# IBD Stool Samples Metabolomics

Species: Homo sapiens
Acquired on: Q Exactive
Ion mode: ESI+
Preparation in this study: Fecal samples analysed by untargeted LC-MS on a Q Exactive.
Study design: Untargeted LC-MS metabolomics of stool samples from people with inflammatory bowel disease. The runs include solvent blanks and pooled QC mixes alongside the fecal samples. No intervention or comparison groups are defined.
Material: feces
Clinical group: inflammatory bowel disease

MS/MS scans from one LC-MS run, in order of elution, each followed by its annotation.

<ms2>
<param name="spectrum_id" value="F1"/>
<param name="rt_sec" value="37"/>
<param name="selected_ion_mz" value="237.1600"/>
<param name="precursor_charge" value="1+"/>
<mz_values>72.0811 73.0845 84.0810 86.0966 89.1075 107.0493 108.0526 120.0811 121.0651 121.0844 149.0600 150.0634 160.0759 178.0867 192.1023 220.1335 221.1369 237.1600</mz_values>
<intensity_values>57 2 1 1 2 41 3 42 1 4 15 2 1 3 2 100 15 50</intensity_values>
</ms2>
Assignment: Ion formula C13H21N2O2+; adduct and structure open.
Assigned peaks: 72.0811: C4H10N+; 107.0493: C7H7O+; 120.0811: C8H10N+; 149.0600: C9H9O2+; 220.1335: C13H18NO2+; 237.1600: precursor

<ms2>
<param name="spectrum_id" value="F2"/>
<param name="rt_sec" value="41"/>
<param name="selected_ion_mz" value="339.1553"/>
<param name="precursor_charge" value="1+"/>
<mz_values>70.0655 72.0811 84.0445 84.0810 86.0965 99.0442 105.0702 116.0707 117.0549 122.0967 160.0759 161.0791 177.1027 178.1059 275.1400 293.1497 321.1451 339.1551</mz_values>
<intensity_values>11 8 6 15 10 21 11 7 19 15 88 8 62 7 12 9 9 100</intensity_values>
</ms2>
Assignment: C16H23N2O6+; most likely C16H22N2O6 as [M+H]+. No structure assigned.
Assigned peaks: 70.0655: C4H8N+; 72.0811: C4H10N+; 84.0445: C4H6NO+; 84.0810: C5H10N+; 86.0965: C5H12N+; 99.0442: C5H7O2+; 105.0702: C8H9+; 116.0707: C5H10NO2+; 117.0549: C5H9O3+; 122.0967: C8H12N+; 160.0759: C10H10NO+; 177.1027: C10H13N2O+; 275.1400: C15H19N2O3+; 293.1497: C15H21N2O4+; 321.1451: C16H21N2O5+; 339.1551: precursor

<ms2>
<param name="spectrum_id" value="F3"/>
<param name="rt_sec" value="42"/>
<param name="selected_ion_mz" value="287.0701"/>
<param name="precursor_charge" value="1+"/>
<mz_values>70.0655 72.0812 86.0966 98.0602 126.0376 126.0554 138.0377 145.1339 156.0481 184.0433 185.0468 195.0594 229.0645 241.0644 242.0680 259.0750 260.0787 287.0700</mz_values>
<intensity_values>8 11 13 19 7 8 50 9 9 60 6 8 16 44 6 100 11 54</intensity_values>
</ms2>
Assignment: C11H15N2O5S+; most likely C11H14N2O5S as [M+H]+. No structure assigned.
Assigned peaks: 70.0655: C4H8N+; 72.0812: C4H10N+; 86.0966: C5H12N+; 98.0602: C5H8NO+; 126.0376: C6H8NS+; 126.0554: C6H8NO2+; 138.0377: C7H8NS+; 156.0481: C7H10NOS+; 184.0433: C8H10NO2S+; 195.0594: C9H11N2OS+; 229.0645: C9H13N2O3S+; 241.0644: C10H13N2O3S+; 259.0750: C10H15N2O4S+; 287.0700: precursor

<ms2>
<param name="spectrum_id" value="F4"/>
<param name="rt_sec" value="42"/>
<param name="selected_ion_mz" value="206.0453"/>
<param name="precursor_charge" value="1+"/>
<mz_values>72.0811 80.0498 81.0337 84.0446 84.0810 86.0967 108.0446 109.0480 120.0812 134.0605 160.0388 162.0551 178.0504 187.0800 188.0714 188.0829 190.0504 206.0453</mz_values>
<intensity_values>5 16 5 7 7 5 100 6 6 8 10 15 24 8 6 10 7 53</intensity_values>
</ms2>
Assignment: Ion formula C10H8NO4+; adduct and structure open.
Assigned peaks: 81.0337: C5H5O+; 108.0446: C6H6NO+; 134.0605: C8H8NO+; 160.0388: C9H6NO2+; 162.0551: C9H8NO2+; 178.0504: C9H8NO3+; 206.0453: precursor

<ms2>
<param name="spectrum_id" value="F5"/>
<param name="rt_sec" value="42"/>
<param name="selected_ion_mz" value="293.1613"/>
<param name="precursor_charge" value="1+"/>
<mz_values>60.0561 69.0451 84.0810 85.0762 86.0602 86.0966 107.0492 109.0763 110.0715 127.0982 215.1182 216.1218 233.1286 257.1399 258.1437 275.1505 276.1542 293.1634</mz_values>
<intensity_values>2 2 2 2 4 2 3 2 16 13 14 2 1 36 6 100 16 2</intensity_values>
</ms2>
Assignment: Tentative composition C14H21N4O3+. This ion alone may not settle the call.
Assigned peaks: 110.0715: C5H8N3+; 127.0982: C5H11N4+; 215.1182: C13H15N2O+; 257.1399: C14H17N4O+; 275.1505: C14H19N4O2+; 293.1634: precursor

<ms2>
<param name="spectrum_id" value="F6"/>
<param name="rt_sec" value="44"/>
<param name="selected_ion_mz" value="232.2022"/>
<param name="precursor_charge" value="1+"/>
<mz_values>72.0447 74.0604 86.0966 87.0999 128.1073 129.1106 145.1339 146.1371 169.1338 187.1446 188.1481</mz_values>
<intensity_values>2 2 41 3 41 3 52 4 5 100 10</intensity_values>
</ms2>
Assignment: C11H26N3O2+; most likely C11H22N2O2 as [M+NH4]+. No structure assigned. Class: Carboxylic acids and derivatives.
Assigned peaks: 86.0966: C5H12N+; 128.1073: C7H14NO+; 145.1339: C7H17N2O+; 169.1338: C9H17N2O+; 187.1446: C9H19N2O2+

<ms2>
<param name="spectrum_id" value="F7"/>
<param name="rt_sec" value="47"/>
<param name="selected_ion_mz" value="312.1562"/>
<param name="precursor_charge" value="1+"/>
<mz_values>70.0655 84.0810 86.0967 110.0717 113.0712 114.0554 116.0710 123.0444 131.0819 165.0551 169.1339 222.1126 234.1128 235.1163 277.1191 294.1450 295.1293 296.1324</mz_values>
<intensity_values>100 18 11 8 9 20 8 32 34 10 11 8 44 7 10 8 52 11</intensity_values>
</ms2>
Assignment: C14H22N3O5+; most likely C14H21N3O5 as [M+H]+. No structure assigned.
Assigned peaks: 70.0655: C4H8N+; 84.0810: C5H10N+; 86.0967: C5H12N+; 110.0717: C5H8N3+; 113.0712: C5H9N2O+; 114.0554: C5H8NO2+; 116.0710: C5H10NO2+; 123.0444: C7H7O2+; 131.0819: C5H11N2O2+; 165.0551: C9H9O3+; 169.1339: C9H17N2O+; 222.1126: C12H16NO3+; 234.1128: C13H16NO3+; 277.1191: C14H17N2O4+; 294.1450: C14H20N3O4+; 295.1293: C14H19N2O5+

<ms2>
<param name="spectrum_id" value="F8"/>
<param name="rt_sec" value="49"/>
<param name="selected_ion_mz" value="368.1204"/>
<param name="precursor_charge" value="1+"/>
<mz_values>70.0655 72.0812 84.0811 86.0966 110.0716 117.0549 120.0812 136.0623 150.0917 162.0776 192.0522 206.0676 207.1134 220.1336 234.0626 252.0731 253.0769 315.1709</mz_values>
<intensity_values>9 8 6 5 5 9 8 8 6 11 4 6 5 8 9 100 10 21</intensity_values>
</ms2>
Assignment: C14H18N5O7+; most likely C14H17N5O7 as [M+H]+. No structure assigned.
Candidates for C14H17N5O7 [M+H]+, with the chance of each: O=C(O)CC(Nc1ncnc2c1ncn2C1CC(O)C(CO)O1)C(=O)O (in silico), p=0.22; other, p=0.78
Assigned peaks: 70.0655: C4H8N+; 72.0812: C4H10N+; 84.0811: C5H10N+; 86.0966: C5H12N+; 110.0716: C5H8N3+; 117.0549: C5H9O3+; 120.0812: C8H10N+; 136.0623: C5H6N5+; 150.0917: C9H12NO+; 162.0776: C7H8N5+; 192.0522: C7H6N5O2+; 206.0676: C8H8N5O2+; 207.1134: C11H15N2O2+; 234.0626: C9H8N5O3+; 252.0731: C9H10N5O4+

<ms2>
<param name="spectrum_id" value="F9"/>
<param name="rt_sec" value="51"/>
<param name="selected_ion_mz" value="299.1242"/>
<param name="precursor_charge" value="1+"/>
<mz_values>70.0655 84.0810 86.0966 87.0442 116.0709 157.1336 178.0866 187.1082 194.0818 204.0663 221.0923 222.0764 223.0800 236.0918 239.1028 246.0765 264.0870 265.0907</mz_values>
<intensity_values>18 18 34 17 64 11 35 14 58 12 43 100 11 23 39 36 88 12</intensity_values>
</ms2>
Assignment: Tentative composition C13H19N2O6+.
Candidates for C13H15NO6 [M+NH4]+, with the chance of each: O=C(O)CCc1cc(O)c2n(c1=O)C(C(=O)O)CCC2, p=0.16; other, p=0.84
Assigned peaks: 70.0655: C4H8N+; 84.0810: C5H10N+; 86.0966: C5H12N+; 87.0442: C4H7O2+; 116.0709: C5H10NO2+; 178.0866: C10H12NO2+; 187.1082: C8H15N2O3+; 194.0818: C10H12NO3+; 204.0663: C11H10NO3+; 221.0923: C11H13N2O3+; 222.0764: C11H12NO4+; 236.0918: C12H14NO4+; 239.1028: C11H15N2O4+; 246.0765: C13H12NO4+; 264.0870: C13H14NO5+

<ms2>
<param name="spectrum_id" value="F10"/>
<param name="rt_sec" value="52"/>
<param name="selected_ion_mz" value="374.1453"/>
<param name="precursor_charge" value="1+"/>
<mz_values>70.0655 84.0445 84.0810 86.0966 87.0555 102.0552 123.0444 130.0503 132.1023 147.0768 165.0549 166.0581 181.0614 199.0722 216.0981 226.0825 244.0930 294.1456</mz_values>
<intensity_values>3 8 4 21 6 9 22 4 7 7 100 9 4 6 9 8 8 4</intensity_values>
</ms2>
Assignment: Ion formula C16H24NO9+; adduct and structure open.
Assigned peaks: 123.0444: C7H7O2+; 165.0549: C9H9O3+

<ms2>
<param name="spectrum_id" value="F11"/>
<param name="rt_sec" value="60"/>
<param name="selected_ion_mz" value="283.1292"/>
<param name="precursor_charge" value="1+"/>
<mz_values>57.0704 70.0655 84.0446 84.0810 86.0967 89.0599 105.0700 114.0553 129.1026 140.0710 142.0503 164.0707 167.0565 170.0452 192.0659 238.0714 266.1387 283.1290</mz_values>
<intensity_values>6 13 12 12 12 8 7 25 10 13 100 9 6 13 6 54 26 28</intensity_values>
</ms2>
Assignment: Ion formula C13H19N2O5+; adduct and structure open.
Assigned peaks: 57.0704: C4H9+; 70.0655: C4H8N+; 84.0446: C4H6NO+; 84.0810: C5H10N+; 86.0967: C5H12N+; 89.0599: C4H9O2+; 105.0700: C8H9+; 114.0553: C5H8NO2+; 129.1026: C6H13N2O+; 140.0710: C7H10NO2+; 142.0503: C6H8NO3+; 164.0707: C9H10NO2+; 170.0452: C7H8NO4+; 192.0659: C10H10NO3+; 238.0714: C11H12NO5+; 283.1290: precursor

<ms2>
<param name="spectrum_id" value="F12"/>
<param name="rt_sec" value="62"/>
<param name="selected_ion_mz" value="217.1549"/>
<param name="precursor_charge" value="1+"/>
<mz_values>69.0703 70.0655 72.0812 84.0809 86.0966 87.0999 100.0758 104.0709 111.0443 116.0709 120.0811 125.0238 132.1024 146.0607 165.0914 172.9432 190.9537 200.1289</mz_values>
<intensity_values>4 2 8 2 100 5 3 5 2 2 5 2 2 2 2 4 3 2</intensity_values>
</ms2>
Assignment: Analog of Leucylvaline (CC(C)CC(N)C(=O)NC(C(=O)O)C(C)C); mass difference -14.0157, -CH2. (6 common, 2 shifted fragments) That gives C10H20N2O3 ([M+H]+). Likely change: one CH2 fewer (demethylated form or lower homolog). The formula is firmer than the structure.
Assigned peaks: 69.0703: C5H9+; 70.0655: C4H8N+; 72.0812: C4H10N+; 86.0966: C5H12N+; 104.0709: C4H10NO2+; 116.0709: C5H10NO2+; 132.1024: C6H14NO2+

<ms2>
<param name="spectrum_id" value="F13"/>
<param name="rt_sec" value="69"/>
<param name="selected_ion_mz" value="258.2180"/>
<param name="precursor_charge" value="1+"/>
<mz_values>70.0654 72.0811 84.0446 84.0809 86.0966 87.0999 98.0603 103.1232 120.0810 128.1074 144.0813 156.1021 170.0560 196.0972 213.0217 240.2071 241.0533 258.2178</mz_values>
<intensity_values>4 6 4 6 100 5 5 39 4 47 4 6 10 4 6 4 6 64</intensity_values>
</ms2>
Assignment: C13H28N3O2+; most likely C13H27N3O2 as [M+H]+. No structure assigned.
Candidates for C13H27N3O2 [M+H]+, with the chance of each: CC(=O)NC(CC(C)C)C(=O)NCCCCCN (in silico), p=0.10; CCC(C)C(NC(C)=O)C(=O)NCCCCCN (in silico), p=0.08; other, p=0.82
Assigned peaks: 70.0654: C4H8N+; 72.0811: C4H10N+; 84.0809: C5H10N+; 86.0966: C5H12N+; 98.0603: C5H8NO+; 103.1232: C5H15N2+; 128.1074: C7H14NO+; 156.1021: C8H14NO2+; 258.2178: precursor

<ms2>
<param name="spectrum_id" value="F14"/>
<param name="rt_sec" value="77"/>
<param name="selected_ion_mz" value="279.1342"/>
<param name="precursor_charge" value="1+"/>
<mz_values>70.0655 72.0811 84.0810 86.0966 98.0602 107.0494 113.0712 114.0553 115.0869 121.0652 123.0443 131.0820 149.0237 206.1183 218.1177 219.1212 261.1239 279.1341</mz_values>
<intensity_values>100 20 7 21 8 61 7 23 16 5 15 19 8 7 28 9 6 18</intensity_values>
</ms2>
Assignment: Ion formula C14H19N2O4+; adduct and structure open.
Assigned peaks: 70.0655: C4H8N+; 72.0811: C4H10N+; 84.0810: C5H10N+; 86.0966: C5H12N+; 98.0602: C5H8NO+; 107.0494: C7H7O+; 113.0712: C5H9N2O+; 114.0553: C5H8NO2+; 115.0869: C5H11N2O+; 121.0652: C8H9O+; 123.0443: C7H7O2+; 131.0820: C5H11N2O2+; 149.0237: C8H5O3+; 206.1183: C12H16NO2+; 218.1177: C13H16NO2+; 261.1239: C14H17N2O3+; 279.1341: precursor

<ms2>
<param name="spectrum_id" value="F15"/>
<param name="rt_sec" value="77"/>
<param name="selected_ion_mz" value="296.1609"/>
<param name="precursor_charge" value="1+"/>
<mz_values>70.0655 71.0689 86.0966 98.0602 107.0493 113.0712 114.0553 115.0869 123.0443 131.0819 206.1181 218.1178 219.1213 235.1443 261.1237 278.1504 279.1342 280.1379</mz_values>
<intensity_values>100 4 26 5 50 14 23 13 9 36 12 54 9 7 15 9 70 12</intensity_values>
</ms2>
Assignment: Ion formula C14H22N3O4+; adduct and structure open.
Assigned peaks: 70.0655: C4H8N+; 86.0966: C5H12N+; 98.0602: C5H8NO+; 107.0493: C7H7O+; 113.0712: C5H9N2O+; 114.0553: C5H8NO2+; 115.0869: C5H11N2O+; 123.0443: C7H7O2+; 131.0819: C5H11N2O2+; 206.1181: C12H16NO2+; 218.1178: C13H16NO2+; 235.1443: C13H19N2O2+; 261.1237: C14H17N2O3+; 278.1504: C14H20N3O3+; 279.1342: C14H19N2O4+

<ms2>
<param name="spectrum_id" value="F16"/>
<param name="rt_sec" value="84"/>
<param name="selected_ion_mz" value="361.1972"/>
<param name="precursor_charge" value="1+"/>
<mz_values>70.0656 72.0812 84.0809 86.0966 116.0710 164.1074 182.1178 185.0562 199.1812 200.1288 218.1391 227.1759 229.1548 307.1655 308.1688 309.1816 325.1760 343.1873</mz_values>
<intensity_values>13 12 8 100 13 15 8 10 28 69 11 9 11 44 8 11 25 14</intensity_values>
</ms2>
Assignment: C16H29N2O7+; most likely C16H28N2O7 as [M+H]+. No structure assigned.
Assigned peaks: 70.0656: C4H8N+; 72.0812: C4H10N+; 84.0809: C5H10N+; 86.0966: C5H12N+; 116.0710: C5H10NO2+; 164.1074: C10H14NO+; 182.1178: C10H16NO2+; 185.0562: C7H9N2O4+; 199.1812: C11H23N2O+; 200.1288: C10H18NO3+; 218.1391: C10H20NO4+; 227.1759: C12H23N2O2+; 229.1548: C11H21N2O3+; 307.1655: C16H23N2O4+; 325.1760: C16H25N2O5+; 343.1873: C16H27N2O6+

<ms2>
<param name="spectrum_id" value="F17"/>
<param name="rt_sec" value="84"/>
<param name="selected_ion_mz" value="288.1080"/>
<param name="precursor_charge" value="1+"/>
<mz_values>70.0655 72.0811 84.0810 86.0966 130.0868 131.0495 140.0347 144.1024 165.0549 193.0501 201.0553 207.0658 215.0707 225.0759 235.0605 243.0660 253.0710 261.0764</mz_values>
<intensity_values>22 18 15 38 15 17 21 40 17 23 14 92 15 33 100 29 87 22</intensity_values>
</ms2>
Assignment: Ion formula C12H18NO7+; adduct and structure open.
Assigned peaks: 131.0495: C9H7O+; 165.0549: C9H9O3+; 193.0501: C10H9O4+; 207.0658: C11H11O4+; 225.0759: C11H13O5+; 235.0605: C12H11O5+; 253.0710: C12H13O6+

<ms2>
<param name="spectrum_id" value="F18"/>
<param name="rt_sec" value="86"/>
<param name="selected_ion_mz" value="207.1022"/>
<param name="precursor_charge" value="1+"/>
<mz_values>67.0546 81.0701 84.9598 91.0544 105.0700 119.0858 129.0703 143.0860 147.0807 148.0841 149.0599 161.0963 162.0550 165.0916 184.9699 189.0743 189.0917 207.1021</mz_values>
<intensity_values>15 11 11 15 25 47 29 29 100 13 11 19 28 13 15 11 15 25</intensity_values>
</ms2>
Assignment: Ion formula C12H15O3+; adduct and structure open.
Candidates for C12H14O3 [M+H]+, with the chance of each: CC(=O)C=CC=CC=CC1CCC(=O)O1 (in silico), p=0.11; 1,3a,4,6,7,8a,9,9a-octahydroazuleno[6,7-b]furan-2,8-dione, O=C1CC2CC3C(=O)CCC3=CCC2O1, p=0.06; other, p=0.83
Assigned peaks: 67.0546: C5H7+; 81.0701: C6H9+; 91.0544: C7H7+; 105.0700: C8H9+; 119.0858: C9H11+; 129.0703: C10H9+; 143.0860: C11H11+; 147.0807: C10H11O+; 149.0599: C9H9O2+; 161.0963: C11H13O+; 165.0916: C10H13O2+; 189.0917: C12H13O2+; 207.1021: precursor

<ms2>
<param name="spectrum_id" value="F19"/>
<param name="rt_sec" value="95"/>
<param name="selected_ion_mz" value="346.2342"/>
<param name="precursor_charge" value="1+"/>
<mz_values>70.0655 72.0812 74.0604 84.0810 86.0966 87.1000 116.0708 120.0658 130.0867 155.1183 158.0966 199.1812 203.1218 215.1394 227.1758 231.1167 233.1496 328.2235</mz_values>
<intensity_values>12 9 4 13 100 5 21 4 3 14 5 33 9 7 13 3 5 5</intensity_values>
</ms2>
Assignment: C16H32N3O5+; most likely C16H31N3O5 as [M+H]+. No structure assigned.
Assigned peaks: 70.0655: C4H8N+; 72.0812: C4H10N+; 84.0810: C5H10N+; 86.0966: C5H12N+; 116.0708: C5H10NO2+; 155.1183: C8H15N2O+; 158.0966: C11H12N+; 199.1812: C11H23N2O+; 215.1394: C10H19N2O3+; 227.1758: C12H23N2O2+; 233.1496: C10H21N2O4+; 328.2235: C16H30N3O4+

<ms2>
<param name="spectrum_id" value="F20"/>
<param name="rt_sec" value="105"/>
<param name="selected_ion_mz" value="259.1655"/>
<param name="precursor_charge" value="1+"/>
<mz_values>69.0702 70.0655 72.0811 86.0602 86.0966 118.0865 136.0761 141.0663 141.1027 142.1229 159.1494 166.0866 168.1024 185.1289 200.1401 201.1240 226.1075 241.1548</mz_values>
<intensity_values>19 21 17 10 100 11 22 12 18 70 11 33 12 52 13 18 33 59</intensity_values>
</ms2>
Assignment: C12H23N2O4+; most likely C12H22N2O4 as [M+H]+. No structure assigned.
Candidates for C12H22N2O4 [M+H]+, with the chance of each: CCC(=O)NCCCCCNC(=O)CCC(=O)O (in silico), p=0.18; other, p=0.82
Assigned peaks: 69.0702: C5H9+; 70.0655: C4H8N+; 72.0811: C4H10N+; 86.0602: C4H8NO+; 86.0966: C5H12N+; 118.0865: C5H12NO2+; 136.0761: C8H10NO+; 141.0663: C6H9N2O2+; 141.1027: C7H13N2O+; 142.1229: C8H16NO+; 159.1494: C8H19N2O+; 166.0866: C9H12NO2+; 168.1024: C9H14NO2+; 185.1289: C9H17N2O2+; 201.1240: C9H17N2O3+; 241.1548: C12H21N2O3+
